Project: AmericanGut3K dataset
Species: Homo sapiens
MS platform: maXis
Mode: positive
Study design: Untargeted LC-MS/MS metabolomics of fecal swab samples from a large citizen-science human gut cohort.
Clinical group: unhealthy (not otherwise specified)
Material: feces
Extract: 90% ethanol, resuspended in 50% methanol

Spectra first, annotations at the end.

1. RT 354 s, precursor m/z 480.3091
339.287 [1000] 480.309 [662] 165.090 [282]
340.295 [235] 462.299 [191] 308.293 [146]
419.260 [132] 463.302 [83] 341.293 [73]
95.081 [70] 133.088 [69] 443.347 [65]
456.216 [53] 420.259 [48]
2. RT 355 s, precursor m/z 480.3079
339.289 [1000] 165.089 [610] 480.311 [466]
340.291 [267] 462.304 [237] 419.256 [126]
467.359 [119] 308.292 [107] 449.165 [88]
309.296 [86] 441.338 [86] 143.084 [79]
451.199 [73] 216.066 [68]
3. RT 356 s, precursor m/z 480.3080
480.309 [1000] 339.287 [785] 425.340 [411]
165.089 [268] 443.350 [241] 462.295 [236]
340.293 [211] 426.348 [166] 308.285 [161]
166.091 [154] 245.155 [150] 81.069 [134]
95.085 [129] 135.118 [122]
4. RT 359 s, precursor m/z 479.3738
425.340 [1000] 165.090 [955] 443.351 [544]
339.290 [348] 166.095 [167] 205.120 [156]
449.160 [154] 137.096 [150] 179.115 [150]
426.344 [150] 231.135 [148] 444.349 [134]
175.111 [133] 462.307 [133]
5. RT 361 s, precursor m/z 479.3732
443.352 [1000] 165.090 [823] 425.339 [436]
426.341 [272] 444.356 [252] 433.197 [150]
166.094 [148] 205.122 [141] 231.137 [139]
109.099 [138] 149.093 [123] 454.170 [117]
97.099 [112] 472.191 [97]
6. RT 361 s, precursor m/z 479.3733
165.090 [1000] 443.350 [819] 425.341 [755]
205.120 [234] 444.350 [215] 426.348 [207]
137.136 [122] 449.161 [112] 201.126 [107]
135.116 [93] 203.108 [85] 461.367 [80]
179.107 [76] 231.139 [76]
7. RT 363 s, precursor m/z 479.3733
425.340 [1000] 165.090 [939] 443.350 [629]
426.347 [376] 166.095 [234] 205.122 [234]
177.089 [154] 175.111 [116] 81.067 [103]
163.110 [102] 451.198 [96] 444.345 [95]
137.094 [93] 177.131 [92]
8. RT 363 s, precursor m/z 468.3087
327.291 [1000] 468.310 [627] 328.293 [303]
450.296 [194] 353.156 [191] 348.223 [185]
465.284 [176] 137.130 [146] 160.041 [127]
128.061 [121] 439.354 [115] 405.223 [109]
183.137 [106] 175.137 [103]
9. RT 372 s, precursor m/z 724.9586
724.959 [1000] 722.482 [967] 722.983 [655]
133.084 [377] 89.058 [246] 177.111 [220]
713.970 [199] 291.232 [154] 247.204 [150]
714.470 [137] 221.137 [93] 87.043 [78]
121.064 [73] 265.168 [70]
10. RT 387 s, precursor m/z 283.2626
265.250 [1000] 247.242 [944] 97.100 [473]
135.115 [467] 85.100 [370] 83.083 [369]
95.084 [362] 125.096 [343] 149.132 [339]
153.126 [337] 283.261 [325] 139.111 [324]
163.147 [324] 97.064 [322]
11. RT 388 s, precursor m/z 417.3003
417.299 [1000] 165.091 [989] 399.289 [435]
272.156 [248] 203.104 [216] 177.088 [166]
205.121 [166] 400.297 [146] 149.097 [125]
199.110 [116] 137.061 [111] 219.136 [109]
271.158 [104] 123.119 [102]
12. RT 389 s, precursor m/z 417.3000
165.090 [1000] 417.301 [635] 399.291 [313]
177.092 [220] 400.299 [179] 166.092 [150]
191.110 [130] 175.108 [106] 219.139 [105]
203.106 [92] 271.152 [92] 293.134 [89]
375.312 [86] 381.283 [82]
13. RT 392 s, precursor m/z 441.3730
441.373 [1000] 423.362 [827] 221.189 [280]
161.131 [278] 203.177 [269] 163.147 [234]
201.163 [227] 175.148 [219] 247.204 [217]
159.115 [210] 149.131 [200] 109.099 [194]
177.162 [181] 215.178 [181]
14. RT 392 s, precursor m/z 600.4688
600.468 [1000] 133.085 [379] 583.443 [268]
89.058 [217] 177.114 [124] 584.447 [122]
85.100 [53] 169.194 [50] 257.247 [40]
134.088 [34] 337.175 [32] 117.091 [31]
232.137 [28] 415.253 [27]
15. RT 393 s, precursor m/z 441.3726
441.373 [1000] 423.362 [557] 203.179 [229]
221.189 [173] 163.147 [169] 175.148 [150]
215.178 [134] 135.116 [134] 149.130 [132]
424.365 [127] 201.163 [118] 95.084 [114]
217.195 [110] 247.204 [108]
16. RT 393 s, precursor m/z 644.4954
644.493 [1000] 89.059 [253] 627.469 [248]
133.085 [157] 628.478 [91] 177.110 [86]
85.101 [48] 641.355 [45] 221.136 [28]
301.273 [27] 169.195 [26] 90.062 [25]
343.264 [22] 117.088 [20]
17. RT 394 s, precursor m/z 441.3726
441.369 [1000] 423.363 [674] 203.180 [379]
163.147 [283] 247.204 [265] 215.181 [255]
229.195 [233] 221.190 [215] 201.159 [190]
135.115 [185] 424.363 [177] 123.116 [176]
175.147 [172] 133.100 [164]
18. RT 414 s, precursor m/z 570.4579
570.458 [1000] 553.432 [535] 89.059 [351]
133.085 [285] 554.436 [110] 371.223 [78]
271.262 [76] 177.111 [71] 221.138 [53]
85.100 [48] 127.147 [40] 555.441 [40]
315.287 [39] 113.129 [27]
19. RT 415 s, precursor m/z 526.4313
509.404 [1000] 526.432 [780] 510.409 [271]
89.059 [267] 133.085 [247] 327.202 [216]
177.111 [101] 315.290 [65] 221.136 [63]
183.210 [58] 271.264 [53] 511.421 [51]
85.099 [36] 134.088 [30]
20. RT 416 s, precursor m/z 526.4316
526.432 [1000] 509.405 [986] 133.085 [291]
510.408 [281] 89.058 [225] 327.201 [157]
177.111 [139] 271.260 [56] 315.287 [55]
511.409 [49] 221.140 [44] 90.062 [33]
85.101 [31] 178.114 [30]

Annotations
1 (480.3091): lysophosphatidylethanolamine; LPE 18:1; C23H46NO7P; [M+H]+. The chain is known only by its carbons and double bonds.
Fragment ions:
  165.090 = C10H13O2+
  308.293 = C20H38NO+ loss of C3H9O6P
  339.287 = C21H39O3+ loss of C2H8NO4P
  462.299 = C23H45NO6P+ loss of H2O
  480.309 = C23H47NO7P+ precursor
2 (480.3079): Lipid: LPE 18:1 (C23H46NO7P, [M+H]+).
Fragment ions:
  339.289 = C21H39O3+ loss of C2H8NO4P
  419.256 = C21H40O6P+ loss of C2H7NO
  480.311 = C23H47NO7P+ precursor
3 (480.3080): LPE 18:1, C23H46NO7P, [M+H]+; lysophosphatidylethanolamine by its class-specific fragments.
Fragment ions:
  81.069 = C6H9+
  95.085 = C7H11+
  339.287 = C21H39O3+ loss of C2H8NO4P
  462.295 = C23H45NO6P+ loss of H2O
  480.309 = C23H47NO7P+ precursor
4 (479.3738): Composition C29H51O5+; not identified further.
Fragment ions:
  137.096 = C9H13O+
  165.090 = C10H13O2+
  175.111 = C12H15O+
  339.290 = C21H39O3+ loss of C8H12O2
  425.340 = C29H45O2+ loss of 3 H2O
  443.351 = C29H47O3+ loss of 2 H2O
5 (479.3732): C29H51O5+; most likely C29H50O5 as [M+H]+. No structure assigned.
Possible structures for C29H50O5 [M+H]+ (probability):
  Cc1c(C)c2c(c(C)c1O)CCC(C)(CCCC(C)CCCC(C)(O)CCC(O)C(C)(C)O)O2 (0.29)
  Cc1c(C)c2c(c(C)c1O)CCC(C)(CCCC(CO)CCCC(CO)CCCC(C)CO)O2 (0.07)
  CCC(O)C(O)CCC(C)(O)CCCC(C)CCCC1(C)CCc2c(C)c(O)c(C)c(C)c2O1 (0.06)
  not listed (0.58)
Fragment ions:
  165.090 = C10H13O2+
  205.122 = C13H17O2+
  231.137 = C15H19O2+
  425.339 = C29H45O2+ loss of 3 H2O
  443.352 = C29H47O3+ loss of 2 H2O
6 (479.3733): C29H51O5+; most likely C29H50O5 as [M+H]+. No structure assigned.
Possible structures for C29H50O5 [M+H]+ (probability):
  Cc1c(C)c2c(c(C)c1O)CCC(C)(CCCC(C)CCCC(C)(O)CCC(O)C(C)(C)O)O2 (0.29)
  Cc1c(C)c2c(c(C)c1O)CCC(C)(CCCC(CO)CCCC(CO)CCCC(C)CO)O2 (0.07)
  CCC(O)C(O)CCC(C)(O)CCCC(C)CCCC1(C)CCc2c(C)c(O)c(C)c(C)c2O1 (0.06)
  not listed (0.58)
Fragment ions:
  135.116 = C10H15+
  165.090 = C10H13O2+
  179.107 = C11H15O2+
  231.139 = C15H19O2+
  425.341 = C29H45O2+ loss of 3 H2O
  426.348 = C29H46O2+•
  443.350 = C29H47O3+ loss of 2 H2O
7 (479.3733): C29H51O5+; most likely C29H50O5 as [M+H]+. No structure assigned. Likely class: Prenol lipids.
Possible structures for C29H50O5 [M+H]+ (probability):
  Cc1c(C)c2c(c(C)c1O)CCC(C)(CCCC(C)CCCC(C)(O)CCC(O)C(C)(C)O)O2 (0.29)
  Cc1c(C)c2c(c(C)c1O)CCC(C)(CCCC(CO)CCCC(CO)CCCC(C)CO)O2 (0.07)
  CCC(O)C(O)CCC(C)(O)CCCC(C)CCCC1(C)CCc2c(C)c(O)c(C)c(C)c2O1 (0.06)
  not listed (0.58)
Fragment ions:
  165.090 = C10H13O2+
  175.111 = C12H15O+
  205.122 = C13H17O2+
  425.340 = C29H45O2+ loss of 3 H2O
  426.347 = C29H46O2+•
  443.350 = C29H47O3+ loss of 2 H2O
8 (468.3087): Fragments are those of a lysophosphatidylethanolamine. Mass fits LPE 17:0, C22H46NO7P, as [M+H]+.
Fragment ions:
  128.061 = C10H8+•
  183.137 = C11H19O2+
  450.296 = C22H45NO6P+ loss of H2O
  468.310 = C22H47NO7P+ precursor
9 (724.9586): Unassigned.
10 (283.2626): Composition C18H35O2+; not identified further.
Fragment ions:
  95.084 = C7H11+ loss of C11H24O2
  97.064 = C6H9O+ loss of C12H26O
  125.096 = C8H13O+ loss of C10H22O
  139.111 = C9H15O+ loss of C9H20O
  149.132 = C11H17+ loss of C7H18O2
  247.242 = C18H31+ loss of 2 H2O
  265.250 = C18H33O+ loss of H2O
  283.261 = C18H35O2+ precursor
11 (417.3003): Composition C26H41O4+; not identified further.
Possible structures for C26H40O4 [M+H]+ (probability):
  CC(C)=CCCC(C)=CCOCCOCC1(C)CCc2c(C)c(O)c(C)c(C)c2O1 (0.18)
  CC(=CCCCCC(C)C(=O)O)CCCC1(C)CCc2c(C)c(O)c(C)c(C)c2O1 (0.14)
  not listed (0.68)
Fragment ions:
  149.097 = C10H13O+
  165.091 = C10H13O2+
  205.121 = C13H17O2+
  219.136 = C14H19O2+ loss of C12H22O2
  399.289 = C26H39O3+ loss of H2O
  400.297 = C26H40O3+•
  417.299 = C26H41O4+ precursor
12 (417.3000): Composition C26H41O4+; not identified further.
Possible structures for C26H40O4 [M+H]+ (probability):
  CC(=CCCCCC(C)C(=O)O)CCCC1(C)CCc2c(C)c(O)c(C)c(C)c2O1 (0.15)
  CC(C)=CCCC(C)=CCOCCOCC1(C)CCc2c(C)c(O)c(C)c(C)c2O1 (0.11)
  not listed (0.74)
Fragment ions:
  165.090 = C10H13O2+
  203.106 = C13H15O2+
  399.291 = C26H39O3+ loss of H2O
  417.301 = C26H41O4+ precursor
13 (441.3730): Composition C30H49O2+; not identified further. Likely class: Prenol lipids.
Fragment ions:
  149.131 = C11H17+
  163.147 = C12H19+
  175.148 = C13H19+
  177.162 = C13H21+
  201.163 = C15H21+
  215.178 = C16H23+
  221.189 = C15H25O+
  247.204 = C17H27O+ loss of C13H22O
  423.362 = C30H47O+ loss of H2O
  441.373 = C30H49O2+ precursor
14 (600.4688): Composition C30H66NO10+; not identified further. Likely class: Organooxygen compounds.
Fragment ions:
  85.100 = C6H13+
  117.091 = C6H13O2+
  133.085 = C6H13O3+
  169.194 = C12H25+
  257.247 = C16H33O2+
  415.253 = C18H39O10+ loss of C12H27N
  583.443 = C30H63O10+ loss of NH3
  600.468 = C30H66NO10+ precursor
15 (441.3726): Composition C30H49O2+; not identified further. Likely class: Prenol lipids.
Fragment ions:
  95.084 = C7H11+
  135.116 = C10H15+
  163.147 = C12H19+
  175.148 = C13H19+
  201.163 = C15H21+
  203.179 = C15H23+
  215.178 = C16H23+
  217.195 = C16H25+
  221.189 = C15H25O+
  247.204 = C17H27O+ loss of C13H22O
  423.362 = C30H47O+ loss of H2O
  441.373 = C30H49O2+ precursor
16 (644.4954): C32H70NO11+; most likely C32H66O11 as [M+NH4]+. No structure assigned.
Possible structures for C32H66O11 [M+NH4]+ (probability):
  CCCCCCCCCCCCOCCOCCOCCOCCOCCOCCOCCOCCOCCOCCO (0.51)
  not listed (0.49)
Fragment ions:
  85.101 = C6H13+
  89.059 = C4H9O2+
  133.085 = C6H13O3+
  169.195 = C12H25+
  301.273 = C18H37O3+
  343.264 = C23H35O2+
  627.469 = C32H67O11+ loss of NH3
  644.493 = C32H70NO11+ precursor
17 (441.3726): Composition C30H49O2+; not identified further. Likely class: Prenol lipids.
Fragment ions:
  123.116 = C9H15+
  163.147 = C12H19+
  175.147 = C13H19+
  203.180 = C15H23+
  221.190 = C15H25O+
  229.195 = C17H25+
  247.204 = C17H27O+ loss of C13H22O
  423.363 = C30H47O+ loss of H2O
  441.369 = C30H49O2+ precursor
18 (570.4579): C29H64NO9+; most likely C29H60O9 as [M+NH4]+. No structure assigned. Likely class: Organooxygen compounds.
Possible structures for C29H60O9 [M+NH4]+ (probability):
  CCCCCCCCCCCCCOCCOCCOCCOCCOCCOCCOCCOCCO (0.33)
  CC(C)CCCCCCCCCCOCCOCCOCCOCCOCCOCCOCCOCCO (0.07)
  not listed (0.60)
Fragment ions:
  85.100 = C6H13+
  89.059 = C4H9O2+
  127.147 = C9H19+
  133.085 = C6H13O3+
  221.138 = C10H21O5+
  271.262 = C17H35O2+
  553.432 = C29H61O9+ loss of NH3
19 (526.4313): C27H60NO8+; most likely C27H56O8 as [M+NH4]+. No structure assigned. Likely class: Organooxygen compounds.
Possible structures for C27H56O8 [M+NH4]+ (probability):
  CCCCCCCCCCCCCOCCOCCOCCOCCOCCOCCOCCO (0.23)
  CC(C)CCCCCCCCCCOCCOCCOCCOCCOCCOCCOCCO (0.16)
  not listed (0.61)
Fragment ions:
  183.210 = C13H27+
  271.264 = C17H35O2+
  327.202 = C14H31O8+ loss of C13H29N
  509.404 = C27H57O8+ loss of NH3
  526.432 = C27H60NO8+ precursor
20 (526.4316): C27H60NO8+; most likely C27H56O8 as [M+NH4]+. No structure assigned. Likely class: Organooxygen compounds.
Possible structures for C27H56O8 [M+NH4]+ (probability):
  CCCCCCCCCCCCCOCCOCCOCCOCCOCCOCCOCCO (0.23)
  CC(C)CCCCCCCCCCOCCOCCOCCOCCOCCOCCOCCO (0.16)
  not listed (0.61)
Fragment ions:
  327.201 = C14H31O8+ loss of C13H29N
  509.405 = C27H57O8+ loss of NH3
  526.432 = C27H60NO8+ precursor
